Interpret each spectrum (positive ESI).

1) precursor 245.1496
132.066 (999, C5H10NO3+), 86.097 (824, C5H12N+), 86.060 (500, C4H8NO+), 84.044 (137, C4H6NO+), 133.069 (96), 129.103 (89, C6H13N2O+), 110.071 (80), 84.081 (80, C5H10N+), 120.080 (75, C8H10N+), 114.101 (71)
Annotation: C11H21N2O4+; most likely C11H20N2O4 as [M+H]+. No structure assigned. Class: Carboxylic acids and derivatives. Estimated probability 0.94. It comes off at 1.0 min.
Candidates for C11H20N2O4 [M+H]+, with the chance of each: 14% isoleucyl-hydroxyproline, CCC(C)C(N)C(=O)N1CC(O)CC1C(=O)O; 14% CC(C)CC(N)C(=O)N1CC(O)CC1C(=O)O; 72% none of these

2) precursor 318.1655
102.055 (999, C4H8NO2+), 141.066 (930, C6H9N2O2+), 159.078 (541), 86.096 (526, C5H12N+), 84.045 (518, C4H6NO+), 173.129 (362, C8H17N2O2+), 124.039 (217, C6H6NO2+), 129.065 (213, C5H9N2O2+), 132.102 (183, C6H14NO2+), 114.055 (175, C5H8NO2+)
Annotation: C13H24N3O6+; most likely C13H23N3O6 as [M+H]+. No structure assigned. Estimated probability 0.94. It comes off at 1.6 min.
Candidates for C13H23N3O6 [M+H]+, with the chance of each: 11% Gly-Glu-Leu, CC(C)CC(NC(=O)C(CCC(=O)O)NC(=O)CN)C(=O)O; 8% Gly-Glu-Ile, CCC(C)C(NC(=O)C(CCC(=O)O)NC(=O)CN)C(=O)O; 81% none of these

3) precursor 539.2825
127.087 (999, C6H11N2O+), 155.081 (882, C7H11N2O2+), 215.140 (501, C10H19N2O3+), 482.259 (230, C22H36N5O7+ loss of C2H3NO), 385.209 (221, C17H29N4O6+), 539.289 (215, C24H39N6O8+ precursor), 171.076 (215, C7H11N2O3+), 129.103 (160, C6H13N2O+), 325.153 (157, C16H23NO6+•), 86.059 (146, C4H8NO+)
Annotation: C24H39N6O8+; most likely C24H38N6O8 as [M+H]+. No structure assigned. Class: Polypeptides. Estimated probability 0.95. It comes off at 2.3 min.
Candidates for C24H38N6O8 [M+H]+, with the chance of each: 21% CC(C)C(NC(=O)C1CCCN1C(=O)CNC(=O)C1CC(O)CN1C(=O)C1CCCN1C(=O)CN)C(=O)O (in silico); 79% none of these

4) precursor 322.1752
120.081 (999, C8H10N+), 129.102 (406, C6H13N2O+), 116.070 (255, C5H10NO2+), 166.086 (194, C9H12NO2+), 121.084 (140), 177.103 (136, C10H13N2O+), 86.095 (56), 103.055 (53), 130.066 (34), 110.073 (33)
Annotation: C16H24N3O4+; most likely C16H23N3O4 as [M+H]+. No structure assigned. Estimated probability 0.95. It comes off at 2.5 min.

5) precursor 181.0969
181.098 (999, C9H13N2O2+ precursor), 125.071 (917, C6H9N2O+ loss of C3H4O), 135.092 (328, C8H11N2+ loss of CH2O2), 122.085 (154, C7H10N2+•), 153.103 (117, C8H13N2O+ loss of CO), 136.100 (112, C8H12N2+•), 126.073 (83), 84.046 (76), 98.060 (52, C5H8NO+ loss of C4H5NO), 121.076 (47, C7H9N2+ loss of C2H4O2)
Annotation: Ion formula C9H13N2O2+; adduct and structure open. Estimated probability 0.97. It comes off at 2.5 min.

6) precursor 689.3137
340.150 (999, C15H22N3O6+), 411.187 (503), 136.075 (450, C8H10NO+), 225.124 (303, C11H17N2O3+), 383.192 (269), 197.130 (179), 279.132 (147), 116.071 (140, C5H10NO2+), 341.152 (138), 412.188 (113)
Annotation: C32H45N6O11+; most likely C32H44N6O11 as [M+H]+. No structure assigned. Class: Polypeptides. Estimated probability 0.96. It comes off at 2.7 min.

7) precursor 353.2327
233.191 (999, C16H25O+), 234.193 (176), 79.056 (171), 330.134 (154), 297.986 (142), 229.106 (132, C11H17O5+), 227.047 (115), 123.084 (103), 261.129 (103), 214.909 (98)
Annotation: Ion formula C20H33O5+; adduct and structure open. Estimated probability 0.97. It comes off at 4.1 min.

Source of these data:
Organism or sample type: Prevotella bivia
MS platform: maXis
Run details: extract: methanol; strain: Prevotella bivia DNF00188; time: 72 h anaerobic incubation; medium: reinforced clostridial medium with bile salts; method: polar C18 reverse phase, positive ESI, maXis Q-ToF; material: bacterial culture
Title: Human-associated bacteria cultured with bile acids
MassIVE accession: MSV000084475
